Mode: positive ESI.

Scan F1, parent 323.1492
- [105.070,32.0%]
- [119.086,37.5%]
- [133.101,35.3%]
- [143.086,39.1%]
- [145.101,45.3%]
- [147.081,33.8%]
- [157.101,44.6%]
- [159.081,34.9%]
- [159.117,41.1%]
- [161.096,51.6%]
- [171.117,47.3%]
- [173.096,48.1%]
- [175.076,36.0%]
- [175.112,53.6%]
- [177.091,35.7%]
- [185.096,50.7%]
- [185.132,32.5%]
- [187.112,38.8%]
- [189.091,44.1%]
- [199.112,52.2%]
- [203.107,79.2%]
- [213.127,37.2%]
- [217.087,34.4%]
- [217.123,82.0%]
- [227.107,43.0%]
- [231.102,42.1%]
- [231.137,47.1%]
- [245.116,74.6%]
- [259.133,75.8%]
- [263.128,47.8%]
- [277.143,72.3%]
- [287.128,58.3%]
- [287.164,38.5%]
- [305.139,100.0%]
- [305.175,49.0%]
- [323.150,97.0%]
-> The ion is C17H23O6+. Observed at 354 s.
Assigned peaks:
  105.070 C8H9+
  119.086 C9H11+
  133.101 C10H13+
  143.086 C11H11+
  145.101 C11H13+
  147.081 C10H11O+
  157.101 C12H13+
  159.081 C11H11O+
  159.117 C12H15+
  161.096 C11H13O+
  171.117 C13H15+
  173.096 C12H13O+
  175.076 C11H11O2+
  175.112 C12H15O+
  177.091 C11H13O2+
  185.096 C13H13O+
  185.132 C14H17+
  187.112 C13H15O+
  189.091 C12H13O2+
  199.112 C14H15O+
  203.107 C13H15O2+
  213.127 C15H17O+
  217.123 C14H17O2+
  227.107 C15H15O2+ (loss of C2H8O4)
  231.102 C14H15O3+ (loss of C3H8O3)
  231.137 C15H19O2+ (loss of C2H4O4)
  245.116 C15H17O3+ (loss of C2H6O3)
  259.133 C16H19O3+ (loss of CH2O2 + H2O)
  263.128 C15H19O4+ (loss of C2H4O2)
  277.143 C16H21O4+ (loss of CH2O2)
  287.128 C17H19O4+ (loss of 2 H2O)
  305.139 C17H21O5+ (loss of H2O)
  323.150 precursor

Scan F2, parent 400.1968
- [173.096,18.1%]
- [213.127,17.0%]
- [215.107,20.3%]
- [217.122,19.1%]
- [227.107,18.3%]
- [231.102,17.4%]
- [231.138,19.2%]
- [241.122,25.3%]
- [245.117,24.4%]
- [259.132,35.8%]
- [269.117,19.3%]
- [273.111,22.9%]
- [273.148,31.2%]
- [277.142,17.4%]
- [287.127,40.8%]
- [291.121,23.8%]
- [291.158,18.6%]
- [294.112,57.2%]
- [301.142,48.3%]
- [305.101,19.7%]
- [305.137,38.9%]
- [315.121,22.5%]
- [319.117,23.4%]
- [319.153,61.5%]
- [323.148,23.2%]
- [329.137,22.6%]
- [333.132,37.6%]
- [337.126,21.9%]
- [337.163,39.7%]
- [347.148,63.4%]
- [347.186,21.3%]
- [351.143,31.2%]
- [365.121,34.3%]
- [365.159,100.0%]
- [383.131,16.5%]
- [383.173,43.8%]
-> Ion C19H30NO8+, likely [M+NH4]+ of C19H26O8; structure open. Observed at 354 s.
Assigned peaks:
  173.096 C12H13O+
  213.127 C15H17O+
  215.107 C14H15O2+
  217.122 C14H17O2+
  231.138 C15H19O2+
  241.122 C16H17O2+
  259.132 C16H19O3+
  269.117 C17H17O3+
  273.111 C16H17O4+
  273.148 C17H21O3+
  287.127 C17H19O4+
  291.121 C16H19O5+
  291.158 C17H23O4+
  301.142 C18H21O4+ (loss of CH9NO4)
  305.101 C16H17O6+ (loss of C3H13NO2)
  305.137 C17H21O5+ (loss of C2H9NO3)
  315.121 C18H19O5+ (loss of CH11NO3)
  319.117 C17H19O6+ (loss of C2H11NO2)
  319.153 C18H23O5+ (loss of CH7NO3)
  323.148 C17H23O6+ (loss of C2H7NO2)
  329.137 C19H21O5+ (loss of H9NO3)
  333.132 C18H21O6+ (loss of CH9NO2)
  337.163 C18H25O6+ (loss of CH5NO2)
  347.148 C19H23O6+ (loss of 2 H2O + NH3)
  351.143 C18H23O7+ (loss of CH7NO)
  365.159 C19H25O7+ (loss of H2O + NH3)

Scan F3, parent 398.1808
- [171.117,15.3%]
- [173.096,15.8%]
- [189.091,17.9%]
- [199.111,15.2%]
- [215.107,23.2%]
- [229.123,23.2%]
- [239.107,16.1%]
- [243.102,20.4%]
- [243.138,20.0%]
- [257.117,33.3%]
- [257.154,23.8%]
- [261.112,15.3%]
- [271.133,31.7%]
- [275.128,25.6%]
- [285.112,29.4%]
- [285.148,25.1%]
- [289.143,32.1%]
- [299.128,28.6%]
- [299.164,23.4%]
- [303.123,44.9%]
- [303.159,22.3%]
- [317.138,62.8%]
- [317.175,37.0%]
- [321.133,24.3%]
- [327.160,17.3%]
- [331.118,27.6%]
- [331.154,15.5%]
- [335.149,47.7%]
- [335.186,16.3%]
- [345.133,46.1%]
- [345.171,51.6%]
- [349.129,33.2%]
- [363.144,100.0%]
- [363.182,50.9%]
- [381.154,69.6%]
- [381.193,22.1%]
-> Ion C19H28NO8+, likely [M+NH4]+ of C19H24O8; structure open. Observed at 358 s.
Assigned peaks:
  171.117 C13H15+
  173.096 C12H13O+
  189.091 C12H13O2+
  199.111 C14H15O+
  215.107 C14H15O2+
  229.123 C15H17O2+
  239.107 C16H15O2+
  243.138 C16H19O2+
  257.117 C16H17O3+
  257.154 C17H21O2+
  261.112 C15H17O4+
  271.133 C17H19O3+
  275.128 C16H19O4+
  285.112 C17H17O4+
  285.148 C18H21O3+
  289.143 C17H21O4+
  299.128 C18H19O4+ (loss of CH9NO4)
  303.123 C17H19O5+ (loss of C2H9NO3)
  303.159 C18H23O4+ (loss of CH5NO4)
  317.138 C18H21O5+ (loss of CH7NO3)
  321.133 C17H21O6+ (loss of C2H7NO2)
  331.118 C18H19O6+ (loss of CH9NO2)
  335.149 C18H23O6+ (loss of CH5NO2)
  345.133 C19H21O6+ (loss of 2 H2O + NH3)
  349.129 C18H21O7+ (loss of CH7NO)
  363.144 C19H23O7+ (loss of H2O + NH3)
  381.154 C19H25O8+ (loss of NH3)

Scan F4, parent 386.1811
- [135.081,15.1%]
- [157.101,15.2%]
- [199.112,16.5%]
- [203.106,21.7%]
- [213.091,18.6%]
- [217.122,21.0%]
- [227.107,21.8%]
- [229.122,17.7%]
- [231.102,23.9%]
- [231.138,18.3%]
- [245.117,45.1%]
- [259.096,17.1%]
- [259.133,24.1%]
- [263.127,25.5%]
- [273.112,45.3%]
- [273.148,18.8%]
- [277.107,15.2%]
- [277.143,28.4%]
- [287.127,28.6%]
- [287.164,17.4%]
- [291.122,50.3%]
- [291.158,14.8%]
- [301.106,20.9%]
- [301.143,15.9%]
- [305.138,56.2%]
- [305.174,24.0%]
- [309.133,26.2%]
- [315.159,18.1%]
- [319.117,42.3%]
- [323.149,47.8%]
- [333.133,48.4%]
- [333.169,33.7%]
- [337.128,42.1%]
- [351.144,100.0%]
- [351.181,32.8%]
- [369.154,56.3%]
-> Ion C18H28NO8+, likely [M+NH4]+ of C18H24O8; structure open. Observed at 359 s.
Assigned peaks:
  135.081 C9H11O+
  157.101 C12H13+
  199.112 C14H15O+
  203.106 C13H15O2+
  217.122 C14H17O2+
  227.107 C15H15O2+
  229.122 C15H17O2+
  231.138 C15H19O2+
  245.117 C15H17O3+
  259.096 C15H15O4+
  259.133 C16H19O3+
  263.127 C15H19O4+
  273.112 C16H17O4+
  273.148 C17H21O3+
  277.107 C15H17O5+
  277.143 C16H21O4+
  287.127 C17H19O4+ (loss of CH9NO4)
  291.122 C16H19O5+ (loss of C2H9NO3)
  291.158 C17H23O4+ (loss of CH5NO4)
  301.106 C17H17O5+ (loss of CH11NO3)
  305.138 C17H21O5+ (loss of CH7NO3)
  309.133 C16H21O6+ (loss of C2H7NO2)
  319.117 C17H19O6+ (loss of CH9NO2)
  323.149 C17H23O6+ (loss of CH5NO2)
  333.133 C18H21O6+ (loss of 2 H2O + NH3)
  337.128 C17H21O7+ (loss of CH7NO)
  351.144 C18H23O7+ (loss of H2O + NH3)
  369.154 C18H25O8+ (loss of NH3)

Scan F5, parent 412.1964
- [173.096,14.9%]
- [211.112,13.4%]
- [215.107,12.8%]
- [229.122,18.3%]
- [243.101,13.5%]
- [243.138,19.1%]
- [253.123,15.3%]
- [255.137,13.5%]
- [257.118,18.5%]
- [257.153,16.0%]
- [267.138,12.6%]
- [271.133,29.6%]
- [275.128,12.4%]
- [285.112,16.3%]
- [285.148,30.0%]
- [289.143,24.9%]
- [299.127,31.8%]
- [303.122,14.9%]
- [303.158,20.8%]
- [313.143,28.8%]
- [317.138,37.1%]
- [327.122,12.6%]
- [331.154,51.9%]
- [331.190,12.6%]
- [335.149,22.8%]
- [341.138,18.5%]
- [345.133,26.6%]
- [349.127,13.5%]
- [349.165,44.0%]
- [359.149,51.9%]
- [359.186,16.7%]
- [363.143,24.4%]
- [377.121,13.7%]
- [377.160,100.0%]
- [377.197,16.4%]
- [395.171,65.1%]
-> Ion C20H30NO8+, likely [M+NH4]+ of C20H26O8; structure open. Observed at 362 s.
Assigned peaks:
  173.096 C12H13O+
  211.112 C15H15O+
  215.107 C14H15O2+
  229.122 C15H17O2+
  243.138 C16H19O2+
  253.123 C17H17O2+
  255.137 C17H19O2+
  257.153 C17H21O2+
  267.138 C18H19O2+
  271.133 C17H19O3+
  275.128 C16H19O4+
  285.112 C17H17O4+
  285.148 C18H21O3+
  289.143 C17H21O4+
  299.127 C18H19O4+
  303.122 C17H19O5+
  303.158 C18H23O4+
  313.143 C19H21O4+ (loss of CH9NO4)
  317.138 C18H21O5+ (loss of C2H9NO3)
  327.122 C19H19O5+ (loss of CH11NO3)
  331.154 C19H23O5+ (loss of CH7NO3)
  335.149 C18H23O6+ (loss of C2H7NO2)
  341.138 C20H21O5+ (loss of H9NO3)
  345.133 C19H21O6+ (loss of CH9NO2)
  349.127 C18H21O7+ (loss of C2H9NO)
  349.165 C19H25O6+ (loss of CH5NO2)
  359.149 C20H23O6+ (loss of 2 H2O + NH3)
  363.143 C19H23O7+ (loss of CH7NO)
  377.160 C20H25O7+ (loss of H2O + NH3)
  395.171 C20H27O8+ (loss of NH3)

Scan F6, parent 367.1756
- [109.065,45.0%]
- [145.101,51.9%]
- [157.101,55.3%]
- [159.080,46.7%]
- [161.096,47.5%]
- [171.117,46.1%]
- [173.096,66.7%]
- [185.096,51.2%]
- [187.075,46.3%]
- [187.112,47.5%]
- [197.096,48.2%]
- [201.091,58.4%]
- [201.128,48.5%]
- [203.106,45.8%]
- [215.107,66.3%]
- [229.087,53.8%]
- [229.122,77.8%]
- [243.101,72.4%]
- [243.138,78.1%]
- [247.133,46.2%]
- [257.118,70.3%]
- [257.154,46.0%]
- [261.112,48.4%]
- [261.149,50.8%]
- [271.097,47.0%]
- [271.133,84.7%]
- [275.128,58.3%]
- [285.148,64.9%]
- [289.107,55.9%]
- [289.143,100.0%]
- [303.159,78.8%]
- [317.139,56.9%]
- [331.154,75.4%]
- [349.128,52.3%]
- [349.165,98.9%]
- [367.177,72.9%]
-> The ion is C19H27O7+. Observed at 357 s.
Assigned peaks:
  109.065 C7H9O+
  145.101 C11H13+
  157.101 C12H13+
  159.080 C11H11O+
  161.096 C11H13O+
  171.117 C13H15+
  173.096 C12H13O+
  185.096 C13H13O+
  187.075 C12H11O2+
  187.112 C13H15O+
  197.096 C14H13O+
  201.091 C13H13O2+
  201.128 C14H17O+
  203.106 C13H15O2+
  215.107 C14H15O2+
  229.122 C15H17O2+
  243.138 C16H19O2+
  247.133 C15H19O3+
  257.118 C16H17O3+
  257.154 C17H21O2+
  261.112 C15H17O4+
  261.149 C16H21O3+
  271.097 C16H15O4+ (loss of C3H12O3)
  271.133 C17H19O3+ (loss of C2H8O4)
  275.128 C16H19O4+ (loss of C3H8O3)
  285.148 C18H21O3+ (loss of CH6O4)
  289.107 C16H17O5+ (loss of C3H10O2)
  289.143 C17H21O4+ (loss of C2H6O3)
  303.159 C18H23O4+ (loss of CH2O2 + H2O)
  317.139 C18H21O5+ (loss of CH6O2)
  331.154 C19H23O5+ (loss of 2 H2O)
  349.165 C19H25O6+ (loss of H2O)
  367.177 precursor

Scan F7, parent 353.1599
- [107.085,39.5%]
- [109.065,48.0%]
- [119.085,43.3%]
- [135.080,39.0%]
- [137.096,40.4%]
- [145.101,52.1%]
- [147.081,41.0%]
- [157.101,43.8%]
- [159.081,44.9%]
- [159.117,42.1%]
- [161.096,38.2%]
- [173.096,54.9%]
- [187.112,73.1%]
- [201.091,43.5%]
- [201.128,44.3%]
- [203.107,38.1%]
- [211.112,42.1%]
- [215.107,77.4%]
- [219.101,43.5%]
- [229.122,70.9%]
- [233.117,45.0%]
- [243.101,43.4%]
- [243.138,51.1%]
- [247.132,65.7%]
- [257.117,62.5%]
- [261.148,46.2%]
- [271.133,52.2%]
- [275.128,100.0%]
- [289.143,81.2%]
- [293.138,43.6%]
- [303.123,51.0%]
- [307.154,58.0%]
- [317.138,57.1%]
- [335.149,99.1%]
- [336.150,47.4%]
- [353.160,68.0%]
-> The ion is C18H25O7+. Observed at 361 s.
Assigned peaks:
  107.085 C8H11+
  109.065 C7H9O+
  119.085 C9H11+
  135.080 C9H11O+
  137.096 C9H13O+
  145.101 C11H13+
  147.081 C10H11O+
  157.101 C12H13+
  159.081 C11H11O+
  159.117 C12H15+
  161.096 C11H13O+
  173.096 C12H13O+
  187.112 C13H15O+
  201.091 C13H13O2+
  201.128 C14H17O+
  203.107 C13H15O2+
  211.112 C15H15O+
  215.107 C14H15O2+
  219.101 C13H15O3+
  229.122 C15H17O2+
  233.117 C14H17O3+
  243.101 C15H15O3+
  243.138 C16H19O2+
  247.132 C15H19O3+
  257.117 C16H17O3+ (loss of C2H8O4)
  261.148 C16H21O3+ (loss of C2H4O4)
  271.133 C17H19O3+ (loss of CH6O4)
  275.128 C16H19O4+ (loss of C2H6O3)
  289.143 C17H21O4+ (loss of CH2O2 + H2O)
  293.138 C16H21O5+ (loss of C2H4O2)
  303.123 C17H19O5+ (loss of CH6O2)
  307.154 C17H23O5+ (loss of CH2O2)
  317.138 C18H21O5+ (loss of 2 H2O)
  335.149 C18H23O6+ (loss of H2O)
  353.160 precursor

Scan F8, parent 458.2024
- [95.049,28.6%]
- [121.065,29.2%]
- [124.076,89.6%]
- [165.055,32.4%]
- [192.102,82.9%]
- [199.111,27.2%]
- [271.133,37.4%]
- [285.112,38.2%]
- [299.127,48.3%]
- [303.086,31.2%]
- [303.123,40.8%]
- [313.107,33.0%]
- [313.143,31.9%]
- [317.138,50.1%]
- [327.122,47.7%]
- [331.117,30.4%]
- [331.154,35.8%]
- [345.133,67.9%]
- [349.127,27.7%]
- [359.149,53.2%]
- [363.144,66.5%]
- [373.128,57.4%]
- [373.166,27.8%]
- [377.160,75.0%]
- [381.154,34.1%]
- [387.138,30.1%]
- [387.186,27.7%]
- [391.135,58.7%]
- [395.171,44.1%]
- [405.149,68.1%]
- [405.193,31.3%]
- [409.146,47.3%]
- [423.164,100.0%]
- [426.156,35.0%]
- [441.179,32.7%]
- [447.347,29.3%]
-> The ion is C21H32NO10+. Observed at 353 s.
Assigned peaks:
  95.049 C6H7O+
  121.065 C8H9O+
  165.055 C9H9O3+
  192.102 C11H14NO2+
  199.111 C14H15O+
  299.127 C18H19O4+
  313.107 C18H17O5+
  313.143 C19H21O4+
  317.138 C18H21O5+
  327.122 C19H19O5+
  331.117 C18H19O6+
  331.154 C19H23O5+
  345.133 C19H21O6+
  349.127 C18H21O7+
  359.149 C20H23O6+ (loss of CH9NO4)
  363.144 C19H23O7+ (loss of C2H9NO3)
  373.128 C20H21O7+ (loss of CH11NO3)
  377.160 C20H25O7+ (loss of CH7NO3)
  381.154 C19H25O8+ (loss of C2H7NO2)
  395.171 C20H27O8+ (loss of CH5NO2)
  423.164 C21H27O9+ (loss of H2O + NH3)

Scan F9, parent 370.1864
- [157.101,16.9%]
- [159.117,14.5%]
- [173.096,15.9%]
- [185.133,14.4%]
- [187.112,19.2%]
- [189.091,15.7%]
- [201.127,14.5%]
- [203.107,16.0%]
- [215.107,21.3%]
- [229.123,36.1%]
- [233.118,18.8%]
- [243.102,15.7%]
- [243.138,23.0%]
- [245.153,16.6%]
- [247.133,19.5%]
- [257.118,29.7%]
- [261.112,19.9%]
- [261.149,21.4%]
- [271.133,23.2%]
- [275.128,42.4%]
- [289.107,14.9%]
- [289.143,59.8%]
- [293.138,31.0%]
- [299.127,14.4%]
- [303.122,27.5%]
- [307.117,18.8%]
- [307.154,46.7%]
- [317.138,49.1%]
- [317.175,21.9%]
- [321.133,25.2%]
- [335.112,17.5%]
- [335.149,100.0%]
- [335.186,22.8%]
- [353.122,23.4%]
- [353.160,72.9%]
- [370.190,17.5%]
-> Ion C18H28NO7+, likely [M+NH4]+ of C18H24O7; structure open. Observed at 356 s.
Assigned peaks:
  157.101 C12H13+
  159.117 C12H15+
  173.096 C12H13O+
  185.133 C14H17+
  187.112 C13H15O+
  189.091 C12H13O2+
  201.127 C14H17O+
  203.107 C13H15O2+
  229.123 C15H17O2+
  233.118 C14H17O3+
  243.102 C15H15O3+
  243.138 C16H19O2+
  245.153 C16H21O2+
  247.133 C15H19O3+
  257.118 C16H17O3+
  261.112 C15H17O4+
  261.149 C16H21O3+
  271.133 C17H19O3+ (loss of CH9NO4)
  275.128 C16H19O4+ (loss of C2H9NO3)
  289.107 C16H17O5+ (loss of C2H11NO2)
  289.143 C17H21O4+ (loss of CH7NO3)
  293.138 C16H21O5+ (loss of C2H7NO2)
  299.127 C18H19O4+ (loss of H9NO3)
  303.122 C17H19O5+ (loss of CH9NO2)
  307.117 C16H19O6+ (loss of C2H9NO)
  307.154 C17H23O5+ (loss of CH5NO2)
  317.138 C18H21O5+ (loss of 2 H2O + NH3)
  321.133 C17H21O6+ (loss of CH7NO)
  335.149 C18H23O6+ (loss of H2O + NH3)
  353.160 C18H25O7+ (loss of NH3)
  370.190 precursor

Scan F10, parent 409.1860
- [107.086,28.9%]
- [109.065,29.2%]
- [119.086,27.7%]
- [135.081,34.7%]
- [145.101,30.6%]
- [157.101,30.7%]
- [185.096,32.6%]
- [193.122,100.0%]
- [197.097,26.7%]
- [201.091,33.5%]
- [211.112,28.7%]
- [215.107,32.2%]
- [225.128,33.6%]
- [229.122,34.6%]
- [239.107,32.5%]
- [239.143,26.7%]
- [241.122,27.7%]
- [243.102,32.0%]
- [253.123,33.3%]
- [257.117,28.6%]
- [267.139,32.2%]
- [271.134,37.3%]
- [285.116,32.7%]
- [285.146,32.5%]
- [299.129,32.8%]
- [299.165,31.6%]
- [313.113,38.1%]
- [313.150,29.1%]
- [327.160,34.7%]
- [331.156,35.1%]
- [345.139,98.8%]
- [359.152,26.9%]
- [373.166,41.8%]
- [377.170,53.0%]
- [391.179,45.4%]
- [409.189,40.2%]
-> Ion C21H29O8+, likely [M+H]+ of C21H28O8; structure open. Observed at 355 s.
Assigned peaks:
  107.086 C8H11+
  109.065 C7H9O+
  119.086 C9H11+
  135.081 C9H11O+
  145.101 C11H13+
  157.101 C12H13+
  185.096 C13H13O+
  193.122 C12H17O2+
  197.097 C14H13O+
  201.091 C13H13O2+
  211.112 C15H15O+
  215.107 C14H15O2+
  225.128 C16H17O+
  229.122 C15H17O2+
  239.143 C17H19O+
  241.122 C16H17O2+
  243.102 C15H15O3+
  257.117 C16H17O3+
  267.139 C18H19O2+
  271.134 C17H19O3+
  299.129 C18H19O4+
  299.165 C19H23O3+
  327.160 C20H23O4+ (loss of CH6O4)
  373.166 C21H25O6+ (loss of 2 H2O)
  409.189 precursor

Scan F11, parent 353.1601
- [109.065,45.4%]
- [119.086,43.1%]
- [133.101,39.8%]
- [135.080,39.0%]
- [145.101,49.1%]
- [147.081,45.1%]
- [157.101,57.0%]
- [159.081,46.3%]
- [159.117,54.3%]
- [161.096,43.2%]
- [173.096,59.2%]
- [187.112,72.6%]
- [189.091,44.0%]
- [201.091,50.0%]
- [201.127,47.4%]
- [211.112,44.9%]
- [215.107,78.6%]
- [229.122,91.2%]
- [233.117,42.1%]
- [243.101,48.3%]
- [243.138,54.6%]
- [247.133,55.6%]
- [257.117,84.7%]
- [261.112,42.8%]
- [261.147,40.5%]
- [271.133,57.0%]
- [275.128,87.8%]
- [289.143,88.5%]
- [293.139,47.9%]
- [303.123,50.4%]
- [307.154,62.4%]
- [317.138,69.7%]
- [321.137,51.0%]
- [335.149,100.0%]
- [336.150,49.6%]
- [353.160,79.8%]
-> The ion is C18H25O7+. Observed at 353 s.
Assigned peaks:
  109.065 C7H9O+
  119.086 C9H11+
  133.101 C10H13+
  135.080 C9H11O+
  145.101 C11H13+
  147.081 C10H11O+
  157.101 C12H13+
  159.081 C11H11O+
  159.117 C12H15+
  161.096 C11H13O+
  173.096 C12H13O+
  187.112 C13H15O+
  189.091 C12H13O2+
  201.091 C13H13O2+
  201.127 C14H17O+
  211.112 C15H15O+
  215.107 C14H15O2+
  229.122 C15H17O2+
  233.117 C14H17O3+
  243.101 C15H15O3+
  243.138 C16H19O2+
  247.133 C15H19O3+
  257.117 C16H17O3+ (loss of C2H8O4)
  261.112 C15H17O4+ (loss of C3H8O3)
  261.147 C16H21O3+ (loss of C2H4O4)
  271.133 C17H19O3+ (loss of CH6O4)
  275.128 C16H19O4+ (loss of C2H6O3)
  289.143 C17H21O4+ (loss of CH2O2 + H2O)
  293.139 C16H21O5+ (loss of C2H4O2)
  303.123 C17H19O5+ (loss of CH6O2)
  307.154 C17H23O5+ (loss of CH2O2)
  317.138 C18H21O5+ (loss of 2 H2O)
  335.149 C18H23O6+ (loss of H2O)
  353.160 precursor

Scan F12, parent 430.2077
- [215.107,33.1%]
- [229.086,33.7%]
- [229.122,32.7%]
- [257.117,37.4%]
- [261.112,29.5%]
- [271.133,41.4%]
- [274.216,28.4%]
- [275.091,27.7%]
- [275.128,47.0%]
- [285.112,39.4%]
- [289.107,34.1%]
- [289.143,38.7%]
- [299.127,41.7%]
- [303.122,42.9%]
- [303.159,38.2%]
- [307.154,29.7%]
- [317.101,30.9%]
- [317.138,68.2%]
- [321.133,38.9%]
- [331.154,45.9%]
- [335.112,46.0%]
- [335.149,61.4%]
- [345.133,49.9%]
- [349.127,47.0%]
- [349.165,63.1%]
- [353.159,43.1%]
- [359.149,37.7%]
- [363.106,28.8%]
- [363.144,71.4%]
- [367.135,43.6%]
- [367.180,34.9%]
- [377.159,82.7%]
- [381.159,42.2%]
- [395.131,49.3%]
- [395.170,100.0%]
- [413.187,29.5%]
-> The ion is C20H32NO9+. Observed at 357 s.
Assigned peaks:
  215.107 C14H15O2+
  229.086 C14H13O3+
  229.122 C15H17O2+
  271.133 C17H19O3+
  274.216 C18H28NO+
  285.112 C17H17O4+
  289.143 C17H21O4+
  299.127 C18H19O4+
  303.122 C17H19O5+
  303.159 C18H23O4+
  307.154 C17H23O5+
  317.101 C17H17O6+
  317.138 C18H21O5+
  321.133 C17H21O6+
  331.154 C19H23O5+ (loss of CH9NO4)
  335.112 C17H19O7+ (loss of C3H13NO2)
  335.149 C18H23O6+ (loss of C2H9NO3)
  345.133 C19H21O6+ (loss of CH11NO3)
  349.127 C18H21O7+ (loss of C2H11NO2)
  349.165 C19H25O6+ (loss of CH7NO3)
  353.159 C18H25O7+ (loss of C2H7NO2)
  359.149 C20H23O6+ (loss of H9NO3)
  363.144 C19H23O7+ (loss of CH9NO2)
  377.159 C20H25O7+ (loss of 2 H2O + NH3)
  395.170 C20H27O8+ (loss of H2O + NH3)

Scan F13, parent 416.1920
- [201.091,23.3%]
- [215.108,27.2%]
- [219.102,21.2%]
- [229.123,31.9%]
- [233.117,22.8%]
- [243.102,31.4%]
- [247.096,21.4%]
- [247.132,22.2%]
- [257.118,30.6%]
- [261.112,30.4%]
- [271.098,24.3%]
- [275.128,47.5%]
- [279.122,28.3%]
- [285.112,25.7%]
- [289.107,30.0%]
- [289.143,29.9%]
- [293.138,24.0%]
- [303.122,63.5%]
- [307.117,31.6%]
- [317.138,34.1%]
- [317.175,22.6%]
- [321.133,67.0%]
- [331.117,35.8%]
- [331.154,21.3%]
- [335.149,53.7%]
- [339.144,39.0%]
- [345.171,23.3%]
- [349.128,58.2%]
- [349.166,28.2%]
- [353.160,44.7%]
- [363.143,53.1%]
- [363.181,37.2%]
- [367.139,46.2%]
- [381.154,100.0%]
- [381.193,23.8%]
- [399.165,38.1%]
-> Ion C19H30NO9+, likely [M+NH4]+ of C19H26O9; structure open. Observed at 354 s.
Assigned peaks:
  201.091 C13H13O2+
  215.108 C14H15O2+
  219.102 C13H15O3+
  233.117 C14H17O3+
  247.132 C15H19O3+
  257.118 C16H17O3+
  271.098 C16H15O4+
  275.128 C16H19O4+
  279.122 C15H19O5+
  285.112 C17H17O4+
  289.107 C16H17O5+
  289.143 C17H21O4+
  293.138 C16H21O5+
  303.122 C17H19O5+
  307.117 C16H19O6+
  317.138 C18H21O5+ (loss of CH9NO4)
  321.133 C17H21O6+ (loss of C2H9NO3)
  331.117 C18H19O6+ (loss of CH11NO3)
  335.149 C18H23O6+ (loss of CH7NO3)
  339.144 C17H23O7+ (loss of C2H7NO2)
  349.128 C18H21O7+ (loss of CH9NO2)
  353.160 C18H25O7+ (loss of CH5NO2)
  363.143 C19H23O7+ (loss of 2 H2O + NH3)
  367.139 C18H23O8+ (loss of CH7NO)
  381.154 C19H25O8+ (loss of H2O + NH3)
  399.165 C19H27O9+ (loss of NH3)

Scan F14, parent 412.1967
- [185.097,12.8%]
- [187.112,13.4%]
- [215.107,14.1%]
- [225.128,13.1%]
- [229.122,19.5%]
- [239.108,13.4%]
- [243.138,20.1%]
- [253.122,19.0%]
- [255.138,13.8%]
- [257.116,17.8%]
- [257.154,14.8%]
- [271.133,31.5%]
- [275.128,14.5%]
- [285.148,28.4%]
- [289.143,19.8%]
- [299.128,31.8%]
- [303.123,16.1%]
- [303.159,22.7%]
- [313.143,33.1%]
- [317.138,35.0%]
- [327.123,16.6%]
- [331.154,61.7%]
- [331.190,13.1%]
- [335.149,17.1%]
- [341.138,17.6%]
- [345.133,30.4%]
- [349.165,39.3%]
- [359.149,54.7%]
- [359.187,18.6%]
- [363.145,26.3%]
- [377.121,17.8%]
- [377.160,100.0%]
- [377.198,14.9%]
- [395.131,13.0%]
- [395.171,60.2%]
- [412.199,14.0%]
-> Ion C20H30NO8+, likely [M+NH4]+ of C20H26O8; structure open. Observed at 356 s.
Assigned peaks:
  185.097 C13H13O+
  187.112 C13H15O+
  215.107 C14H15O2+
  225.128 C16H17O+
  229.122 C15H17O2+
  243.138 C16H19O2+
  253.122 C17H17O2+
  255.138 C17H19O2+
  257.154 C17H21O2+
  271.133 C17H19O3+
  275.128 C16H19O4+
  285.148 C18H21O3+
  289.143 C17H21O4+
  299.128 C18H19O4+
  303.123 C17H19O5+
  303.159 C18H23O4+
  313.143 C19H21O4+ (loss of CH9NO4)
  317.138 C18H21O5+ (loss of C2H9NO3)
  327.123 C19H19O5+ (loss of CH11NO3)
  331.154 C19H23O5+ (loss of CH7NO3)
  335.149 C18H23O6+ (loss of C2H7NO2)
  341.138 C20H21O5+ (loss of H9NO3)
  345.133 C19H21O6+ (loss of CH9NO2)
  349.165 C19H25O6+ (loss of CH5NO2)
  359.149 C20H23O6+ (loss of 2 H2O + NH3)
  363.145 C19H23O7+ (loss of CH7NO)
  377.160 C20H25O7+ (loss of H2O + NH3)
  395.171 C20H27O8+ (loss of NH3)
  412.199 precursor

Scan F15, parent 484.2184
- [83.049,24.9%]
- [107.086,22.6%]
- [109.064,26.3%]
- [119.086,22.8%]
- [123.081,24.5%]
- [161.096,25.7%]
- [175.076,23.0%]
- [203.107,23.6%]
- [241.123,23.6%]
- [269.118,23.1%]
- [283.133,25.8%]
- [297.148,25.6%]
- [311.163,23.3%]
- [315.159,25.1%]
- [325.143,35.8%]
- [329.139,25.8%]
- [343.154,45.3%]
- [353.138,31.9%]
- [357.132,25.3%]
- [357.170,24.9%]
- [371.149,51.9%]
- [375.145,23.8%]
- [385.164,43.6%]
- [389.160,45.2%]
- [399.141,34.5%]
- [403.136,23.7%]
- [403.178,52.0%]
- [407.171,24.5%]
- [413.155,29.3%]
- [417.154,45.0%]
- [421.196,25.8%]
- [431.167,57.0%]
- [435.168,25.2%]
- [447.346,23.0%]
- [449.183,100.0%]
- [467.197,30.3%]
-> The ion is C23H34NO10+. Observed at 357 s.
Assigned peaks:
  83.049 C5H7O+
  107.086 C8H11+
  109.064 C7H9O+
  119.086 C9H11+
  123.081 C8H11O+
  161.096 C11H13O+
  175.076 C11H11O2+
  203.107 C13H15O2+
  241.123 C16H17O2+
  311.163 C20H23O3+
  315.159 C19H23O4+
  325.143 C20H21O4+
  343.154 C20H23O5+
  353.138 C21H21O5+
  357.132 C20H21O6+
  357.170 C21H25O5+
  371.149 C21H23O6+
  375.145 C20H23O7+
  385.164 C22H25O6+ (loss of CH9NO4)
  389.160 C21H25O7+ (loss of C2H9NO3)
  407.171 C21H27O8+ (loss of C2H7NO2)
  417.154 C22H25O8+ (loss of CH9NO2)
  421.196 C18H31NO10+•
  449.183 C23H29O9+ (loss of H2O + NH3)

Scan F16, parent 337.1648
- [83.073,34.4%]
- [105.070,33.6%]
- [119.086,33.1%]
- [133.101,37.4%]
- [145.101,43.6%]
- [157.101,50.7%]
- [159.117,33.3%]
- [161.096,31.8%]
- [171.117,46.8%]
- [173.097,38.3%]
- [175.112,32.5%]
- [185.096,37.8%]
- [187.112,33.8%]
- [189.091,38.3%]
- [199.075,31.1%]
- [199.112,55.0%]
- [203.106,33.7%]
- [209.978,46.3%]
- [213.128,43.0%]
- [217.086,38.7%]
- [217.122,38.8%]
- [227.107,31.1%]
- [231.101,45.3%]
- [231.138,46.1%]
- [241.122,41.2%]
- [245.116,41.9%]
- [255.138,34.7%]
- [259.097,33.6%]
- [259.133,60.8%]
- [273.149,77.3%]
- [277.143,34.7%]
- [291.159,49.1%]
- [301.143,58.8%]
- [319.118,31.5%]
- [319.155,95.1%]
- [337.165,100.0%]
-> The ion is C18H25O6+. Observed at 354 s.
Assigned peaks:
  105.070 C8H9+
  119.086 C9H11+
  133.101 C10H13+
  145.101 C11H13+
  157.101 C12H13+
  159.117 C12H15+
  161.096 C11H13O+
  171.117 C13H15+
  173.097 C12H13O+
  175.112 C12H15O+
  185.096 C13H13O+
  187.112 C13H15O+
  189.091 C12H13O2+
  199.112 C14H15O+
  203.106 C13H15O2+
  213.128 C15H17O+
  217.086 C13H13O3+
  217.122 C14H17O2+
  227.107 C15H15O2+
  231.101 C14H15O3+
  231.138 C15H19O2+
  241.122 C16H17O2+ (loss of C2H8O4)
  245.116 C15H17O3+ (loss of C3H8O3)
  255.138 C17H19O2+ (loss of CH6O4)
  259.097 C15H15O4+ (loss of C3H10O2)
  259.133 C16H19O3+ (loss of C2H6O3)
  273.149 C17H21O3+ (loss of CH2O2 + H2O)
  277.143 C16H21O4+ (loss of C2H4O2)
  291.159 C17H23O4+ (loss of CH2O2)
  301.143 C18H21O4+ (loss of 2 H2O)
  319.155 C18H23O5+ (loss of H2O)
  337.165 precursor

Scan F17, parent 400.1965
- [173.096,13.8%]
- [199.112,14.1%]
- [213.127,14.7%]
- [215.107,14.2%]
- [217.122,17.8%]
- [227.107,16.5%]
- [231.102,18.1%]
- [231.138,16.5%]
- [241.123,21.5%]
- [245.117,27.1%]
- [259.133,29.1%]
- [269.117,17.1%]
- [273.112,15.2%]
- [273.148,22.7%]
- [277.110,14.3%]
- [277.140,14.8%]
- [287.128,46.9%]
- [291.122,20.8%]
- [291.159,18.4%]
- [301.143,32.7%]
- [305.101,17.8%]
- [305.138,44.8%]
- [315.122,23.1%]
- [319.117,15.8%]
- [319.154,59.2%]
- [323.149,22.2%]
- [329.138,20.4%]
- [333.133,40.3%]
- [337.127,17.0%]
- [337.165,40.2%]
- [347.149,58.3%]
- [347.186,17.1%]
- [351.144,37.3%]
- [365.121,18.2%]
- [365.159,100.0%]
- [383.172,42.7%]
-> Ion C19H30NO8+, likely [M+NH4]+ of C19H26O8; structure open. Observed at 361 s.
Assigned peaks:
  173.096 C12H13O+
  199.112 C14H15O+
  213.127 C15H17O+
  215.107 C14H15O2+
  217.122 C14H17O2+
  231.138 C15H19O2+
  241.123 C16H17O2+
  259.133 C16H19O3+
  269.117 C17H17O3+
  273.112 C16H17O4+
  273.148 C17H21O3+
  287.128 C17H19O4+
  291.122 C16H19O5+
  291.159 C17H23O4+
  301.143 C18H21O4+ (loss of CH9NO4)
  305.101 C16H17O6+ (loss of C3H13NO2)
  305.138 C17H21O5+ (loss of C2H9NO3)
  315.122 C18H19O5+ (loss of CH11NO3)
  319.117 C17H19O6+ (loss of C2H11NO2)
  319.154 C18H23O5+ (loss of CH7NO3)
  323.149 C17H23O6+ (loss of C2H7NO2)
  329.138 C19H21O5+ (loss of H9NO3)
  333.133 C18H21O6+ (loss of CH9NO2)
  337.127 C17H21O7+ (loss of C2H9NO)
  337.165 C18H25O6+ (loss of CH5NO2)
  347.149 C19H23O6+ (loss of 2 H2O + NH3)
  351.144 C18H23O7+ (loss of CH7NO)
  365.159 C19H25O7+ (loss of H2O + NH3)
  383.172 C19H27O8+ (loss of NH3)

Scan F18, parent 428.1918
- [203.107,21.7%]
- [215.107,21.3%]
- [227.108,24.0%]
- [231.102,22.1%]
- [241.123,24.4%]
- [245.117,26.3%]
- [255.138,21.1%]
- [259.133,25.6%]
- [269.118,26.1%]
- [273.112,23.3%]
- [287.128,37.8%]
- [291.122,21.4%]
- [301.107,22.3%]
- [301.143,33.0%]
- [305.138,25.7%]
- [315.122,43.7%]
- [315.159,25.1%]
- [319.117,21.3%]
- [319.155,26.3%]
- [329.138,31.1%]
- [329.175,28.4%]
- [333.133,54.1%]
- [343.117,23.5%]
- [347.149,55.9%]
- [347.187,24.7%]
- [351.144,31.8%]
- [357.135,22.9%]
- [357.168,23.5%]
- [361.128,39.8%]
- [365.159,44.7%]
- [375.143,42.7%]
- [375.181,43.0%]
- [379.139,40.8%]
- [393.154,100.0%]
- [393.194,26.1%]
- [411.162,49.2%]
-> Ion C20H30NO9+, likely [M+NH4]+ of C20H26O9; structure open. Observed at 357 s.
Assigned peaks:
  203.107 C13H15O2+
  215.107 C14H15O2+
  231.102 C14H15O3+
  245.117 C15H17O3+
  255.138 C17H19O2+
  259.133 C16H19O3+
  269.118 C17H17O3+
  287.128 C17H19O4+
  291.122 C16H19O5+
  301.107 C17H17O5+
  301.143 C18H21O4+
  305.138 C17H21O5+
  315.122 C18H19O5+
  315.159 C19H23O4+
  319.117 C17H19O6+
  319.155 C18H23O5+
  329.138 C19H21O5+ (loss of CH9NO4)
  333.133 C18H21O6+ (loss of C2H9NO3)
  343.117 C19H19O6+ (loss of CH11NO3)
  347.149 C19H23O6+ (loss of CH7NO3)
  351.144 C18H23O7+ (loss of C2H7NO2)
  361.128 C19H21O7+ (loss of CH9NO2)
  365.159 C19H25O7+ (loss of CH5NO2)
  375.143 C20H23O7+ (loss of 2 H2O + NH3)
  379.139 C19H23O8+ (loss of CH7NO)
  393.154 C20H25O8+ (loss of H2O + NH3)

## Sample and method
Source given for the study: environmental samples
Mass spectrometer: Q Exactive
Extract: solid phase extraction (PPL), methanol
Material: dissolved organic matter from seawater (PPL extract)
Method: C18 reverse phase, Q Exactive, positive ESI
Dataset: Lab ETNP 2017 and 2018
Tags: DOM, marine metabolomes
Accession: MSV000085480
